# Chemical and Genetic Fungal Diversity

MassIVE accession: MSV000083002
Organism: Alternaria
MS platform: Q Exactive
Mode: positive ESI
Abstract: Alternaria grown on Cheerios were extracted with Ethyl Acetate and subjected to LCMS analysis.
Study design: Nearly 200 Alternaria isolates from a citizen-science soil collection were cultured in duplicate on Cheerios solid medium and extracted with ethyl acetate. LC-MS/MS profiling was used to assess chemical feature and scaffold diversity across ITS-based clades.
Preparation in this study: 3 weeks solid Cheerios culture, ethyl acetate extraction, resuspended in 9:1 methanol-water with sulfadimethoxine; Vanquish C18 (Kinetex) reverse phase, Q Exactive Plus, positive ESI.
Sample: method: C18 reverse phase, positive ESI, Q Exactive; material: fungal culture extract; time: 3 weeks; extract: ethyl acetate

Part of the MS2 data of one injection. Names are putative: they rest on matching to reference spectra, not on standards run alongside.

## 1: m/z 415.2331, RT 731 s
strong (>30%): 58.0654 [C3H8N+] 119.0856 312.1705 [C18H22N3O2+] 415.2337 [C22H31N4O4+ precursor]
medium (5-30%): 86.0964 [C5H12N+] 132.0808 [C9H10N+] 171.1492 [C9H19N2O+] 189.1022 [C11H13N2O+] 199.1443 [C10H19N2O2+] 217.0971 [C12H13N2O2+] 238.1553 [C12H20N3O2+] 256.1810 [C16H22N3+] 302.1501 [C16H20N3O3+] 313.1741 330.1814 [C18H24N3O3+ loss of C4H7NO] 358.2127 [C20H28N3O3+ loss of C2H3NO]
weak (<5%): 95.0856 115.0868 [C5H11N2O+] 120.0888 143.0817 [C6H11N2O2+] 161.1325 188.0555 188.0706 [C11H10NO2+] 210.1608 [C11H20N3O+] 214.1072 271.2058 284.1757 [C17H22N3O+] 327.1714 [C19H23N2O3+ loss of C3H8N2O]
Result: Formula C22H30N4O4, ion [M+H]+. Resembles Tentoxin (CC(C)CC1NC(=O)C(C)N(C)C(=O)CNC(=O)C(=Cc2ccccc2)N(C)C1=O) but not peak for peak; possibly an isomer.

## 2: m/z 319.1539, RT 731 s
strong (>30%): 153.0182 [C7H5O4+] 301.1434 [C18H21O4+ loss of H2O] 319.1538 [C18H23O5+ precursor]
medium (5-30%): 79.0543 [C6H7+] 95.0492 [C6H7O+] 107.0856 [C8H11+] 127.0390 [C6H7O3+] 133.1012 [C10H13+] 155.0339 [C7H7O4+] 161.0961 [C11H13O+] 171.0289 [C7H7O5+] 179.1067 [C11H15O2+] 181.0496 [C9H9O4+] 205.0859 [C12H13O3+] 207.0653 [C11H11O4+] 207.1009 [C12H15O3+] 223.0956 272.0807 302.1467
weak (<5%): 67.0543 [C5H7+] 105.0699 [C8H9+] 125.0233 [C6H5O3+] 234.0887 [C13H14O4+•] 246.0888 [C14H14O4+•] 257.1536 [C17H21O2+ loss of CH2O3] 273.0838 283.1331 [C18H19O3+ loss of 2 H2O] 295.0967
Result: The ion is C18H23O5+. Estimated probability 1.00.

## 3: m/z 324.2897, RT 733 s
strong (>30%): 62.0603 [C2H8NO+]
medium (5-30%): 67.0543 [C5H7+] 69.0700 [C5H9+] 81.0700 [C6H9+] 95.0855 [C7H11+] 109.1012 [C8H13+] 123.1169 [C9H15+] 231.8997 236.8784 241.8839 259.8946 282.9106 324.2896 [C20H38NO2+ precursor]
weak (<5%): 57.0702 71.0855 83.0856 97.1012 121.1013 135.1167 208.8844 213.8881 240.9666 254.9149 260.8954 283.9110 284.2949 306.2797 [C20H36NO+ loss of H2O] 307.2627 [C20H35O2+ loss of NH3]
Result: Fragments are those of a N-acylethanolamine. Mass fits NAE 18:2, C20H37NO2, as [M+H]+.

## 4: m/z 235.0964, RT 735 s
strong (>30%): 175.0755 [C11H11O2+ loss of C2H4O2] 189.0911 [C12H13O2+ loss of CH2O2] 191.0704 [C11H11O3+ loss of C2H4O] 217.0859 [C13H13O3+ loss of H2O] 235.0963 [C13H15O4+ precursor]
medium (5-30%): 113.9637 135.0441 [C8H7O2+] 161.0961 [C11H13O+ loss of C2H2O3] 170.9834 174.0678 179.1067 [C11H15O2+ loss of C2O2] 185.0599 [C12H9O2+ loss of CH6O2] 193.9301 195.0659 [C10H11O4+ loss of C3H4] 211.9409 218.0896
weak (<5%): 57.0708 81.0705 95.0857 119.0857 129.0696 131.9743 147.1176 154.9906 161.0608 175.1122 190.0953 194.0814
Result: Ion C13H15O4+, likely [M+H]+ of C13H14O4; structure open. Estimated probability 0.83.

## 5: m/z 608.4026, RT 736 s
strong (>30%): 114.0550 [C5H8NO2+] 157.0973 [C7H13N2O2+] 194.1177 [C11H16NO2+] 453.3069 [C23H41N4O5+] 481.3021 [C24H41N4O6+] 608.4016 [C31H54N5O7+ precursor]
medium (5-30%): 58.0655 [C3H8N+] 70.0655 [C4H8N+] 86.0600 [C4H8NO+] 100.1122 [C6H14N+] 175.1076 [C7H15N2O3+] 212.1282 [C11H18NO3+] 213.1600 [C11H21N2O2+] 224.1644 [C13H22NO2+] 255.1702 [C13H23N2O3+] 271.1658 [C13H23N2O4+] 283.1664 [C14H23N2O4+] 340.2220 368.2549 [C19H34N3O4+] 439.2021 454.3101 482.3038 496.2661
weak (<5%): 182.1179 [C10H16NO2+] 184.1334 [C10H18NO2+] 195.1210 279.2072 [C16H27N2O2+] 495.2660
Result: Ion C31H54N5O7+, likely [M+H]+ of C31H53N5O7; structure open. Estimated probability 1.00.
Possible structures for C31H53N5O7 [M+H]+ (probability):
  CCC(C)C1NC(=O)C2CCCN2C(=O)C(C(C)CC)OC(=O)CCNC(=O)C(C)N(C)C(=O)C(C(C)CC)N(C)C1=O 0.07
  CCC(C)C1N=C(O)C2CCCN2C(=O)C(CC(C)C)OC(=O)CCN=C(O)C(C)N(C)C(=O)C(C(C)CC)N(C)C1=O 0.06
  none of these 0.87

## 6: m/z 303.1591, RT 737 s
strong (>30%): 95.0492 [C6H7O+] 113.0598 [C6H9O2+] 303.1592 [C18H23O4+ precursor]
medium (5-30%): 67.0544 [C5H7+] 84.9598 155.0340 [C7H7O4+] 163.1117 [C11H15O+] 165.0547 [C9H9O3+] 181.0496 [C9H9O4+] 191.0704 [C11H11O3+] 235.0961 [C13H15O4+ loss of C5H8] 248.1044 [C14H16O4+•] 256.8865 261.1485 [C16H21O3+ loss of C2H2O] 263.1644
weak (<5%): 79.0543 81.0699 107.0855 [C8H11+] 133.1013 139.0390 153.0545 191.1066 [C12H15O2+] 226.8948 238.8763 251.8851 274.8999 279.9034 285.1487 [C18H21O3+ loss of H2O]
Result: The ion is C18H23O4+. Estimated probability 0.99.

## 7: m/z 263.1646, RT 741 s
strong (>30%): 263.1643 [C16H23O3+ precursor]
medium (5-30%): 67.0544 [C5H7+] 79.0543 [C6H7+] 81.0699 [C6H9+] 95.0492 [C6H7O+] 95.0856 [C7H11+] 97.0285 [C5H5O2+] 99.0442 [C5H7O2+] 105.0700 [C8H9+] 107.0857 [C8H11+] 109.1012 [C8H13+] 119.0857 [C9H11+] 121.1012 [C9H13+] 123.1169 [C9H15+] 125.0597 [C7H9O2+] 133.1014 [C10H13+] 147.1169 [C11H15+] 149.1327 [C11H17+] 151.0755 [C9H11O2+] 175.1118 [C12H15O+ loss of C4H8O2] 181.0859 [C10H13O3+ loss of C6H10] 195.1015 [C11H15O3+ loss of C5H8] 198.9687 203.1069 [C13H15O2+ loss of C3H8O] 221.9851 245.1537 [C16H21O2+ loss of H2O] 245.2264
weak (<5%): 189.0911 [C12H13O2+ loss of C4H10O]
Result: The ion is C16H23O3+. Estimated probability 1.00.
Possible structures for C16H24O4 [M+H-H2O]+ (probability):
  CC1CCCC=CC2CC(O)CC2C(O)C=CC(=O)O1 0.28
  none of these 0.72

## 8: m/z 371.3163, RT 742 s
strong (>30%): 101.0598 [C5H9O2+] 111.0441 [C6H7O2+] 129.0547 [C6H9O3+] 147.0653 [C6H11O4+]
medium (5-30%): 55.0546 [C4H7+] 57.0702 [C4H9+ (piece *CCCC)] 71.0856 [C5H11+]
weak (<5%): 73.0284 83.0492 95.0854 97.1014 112.0474 113.0597 130.0584 148.0691 194.9744 204.9944 217.9893 275.0796 347.8216
Result: Di(2-ethylhexyl) adipate, C22H42O4, [M+H]+, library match (level 2). SMILES CCCCC(CC)COC(=O)CCCCC(=O)OCC(CC)CCCC Regioisomers cannot be ruled out by MS2.

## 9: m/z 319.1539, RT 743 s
strong (>30%): 153.0183 [C7H5O4+] 272.8548 301.1435 [C18H21O4+ loss of H2O] 319.1539 [C18H23O5+ precursor]
medium (5-30%): 79.0543 [C6H7+] 95.0492 [C6H7O+] 107.0856 [C8H11+] 127.0390 [C6H7O3+] 133.1013 [C10H13+] 155.0339 [C7H7O4+] 161.0963 [C11H13O+] 171.0288 [C7H7O5+] 179.1067 [C11H15O2+] 181.0496 [C9H9O4+] 205.0859 [C12H13O3+] 207.0653 [C11H11O4+] 207.1010 [C12H15O3+] 223.0957 [C12H15O4+ loss of C6H8O] 244.8599 254.8443 256.0268 272.0806 274.0375 279.0428 295.8690
weak (<5%): 246.0887 [C14H14O4+•] 283.1326 [C18H19O3+ loss of 2 H2O] 297.0531
Result: Ion C18H23O5+, likely [M+H]+ of C18H22O5; structure open. Estimated probability 0.91.

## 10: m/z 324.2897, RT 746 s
strong (>30%): 62.0603 [C2H8NO+]
medium (5-30%): 57.0702 [C4H9+] 67.0546 [C5H7+] 69.0701 [C5H9+] 81.0700 [C6H9+] 83.0855 [C6H11+] 95.0857 [C7H11+] 109.1011 [C8H13+] 123.1170 [C9H15+] 135.1171 [C10H15+] 226.9508 240.9670 259.8954 260.8806 261.0441 265.2527 [C18H33O+ loss of C2H5NO] 276.9944 278.8914 324.2900 [C20H38NO2+ precursor]
weak (<5%): 93.0699 [C7H9+] 121.1014 163.1482 231.8989 247.2430 [C18H31+ loss of C2H7NO2] 258.9774 284.2946 301.0222 306.2798 [C20H36NO+ loss of H2O]
Result: Lipid: NAE 18:2 (C20H37NO2, [M+H]+). The chain is known only by its carbons and double bonds.

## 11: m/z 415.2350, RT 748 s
strong (>30%): 58.0655 [C3H8N+] 119.0855 312.1707 [C18H22N3O2+]
medium (5-30%): 86.0965 [C5H12N+] 132.0812 [C9H10N+] 149.0601 171.1495 [C9H19N2O+] 189.1026 [C11H13N2O+] 199.1443 [C10H19N2O2+] 217.0971 [C12H13N2O2+] 238.1546 [C12H20N3O2+] 256.1811 [C16H22N3+] 301.1539 [C17H21N2O3+] 302.1489 313.1745 330.1803 [C18H24N3O3+ loss of C4H7NO] 358.2133 [C20H28N3O3+ loss of C2H3NO] 415.2333 [C22H31N4O4+ precursor]
weak (<5%): 91.0544 [C7H7+] 105.0336 109.1010 115.0865 [C5H11N2O+] 188.0703 [C11H10NO2+] 210.1605 [C11H20N3O+] 214.1076 217.9902 284.1759 [C17H22N3O+] 330.1156
Result: Level 3: C22H30N4O4 | [M+H]+ | Tentoxin or isomer | CC(C)CC1NC(=O)C(C)N(C)C(=O)CNC(=O)C(=Cc2ccccc2)N(C)C1=O

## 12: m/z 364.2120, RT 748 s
strong (>30%): 319.1541 [C18H23O5+ loss of C2H7N]
medium (5-30%): 95.0491 [C6H7O+] 107.0855 [C8H11+] 133.1010 [C10H13+] 153.0184 [C7H5O4+] 155.0342 [C7H7O4+] 207.0650 [C11H11O4+] 301.1435 [C18H21O4+ loss of C2H9NO] 320.1571 329.2113
weak (<5%): 79.0545 81.0703 95.0858 109.1014 123.0442 [C7H7O2+] 141.0549 145.1017 147.1171 161.0962 179.1071 [C11H15O2+] 187.1489 189.1642 205.0861 207.1018 223.0961 [C12H15O4+] 302.1467 336.8035 347.2211
Result: The ion is C20H30NO5+. Estimated probability 0.98.

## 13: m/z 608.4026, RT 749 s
strong (>30%): 114.0551 [C5H8NO2+] 157.0972 [C7H13N2O2+] 194.1177 [C11H16NO2+] 453.3073 [C23H41N4O5+] 481.3026 [C24H41N4O6+] 608.4035 [C31H54N5O7+ precursor]
medium (5-30%): 58.0655 [C3H8N+] 86.0598 [C4H8NO+] 100.1121 [C6H14N+] 166.1231 [C10H16NO+] 175.1077 [C7H15N2O3+] 212.1282 [C11H18NO3+] 213.1601 [C11H21N2O2+] 255.1705 [C13H23N2O3+] 271.1654 [C13H23N2O4+] 283.1643 340.2228 [C17H30N3O4+] 368.2560 454.3078 482.3046 496.2676
weak (<5%): 70.0654 126.1281 182.1182 184.1332 224.1644 279.2080 440.2056
Result: Ion C31H54N5O7+, likely [M+H]+ of C31H53N5O7; structure open. Class: Peptidomimetics. Estimated probability 1.00.
Possible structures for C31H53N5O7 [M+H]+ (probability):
  CCC(C)C1NC(=O)C2CCCN2C(=O)C(C(C)CC)OC(=O)CCNC(=O)C(C)N(C)C(=O)C(C(C)CC)N(C)C1=O 0.07
  CCC(C)C1N=C(O)C2CCCN2C(=O)C(CC(C)C)OC(=O)CCN=C(O)C(C)N(C)C(=O)C(C(C)CC)N(C)C1=O 0.06
  none of these 0.87
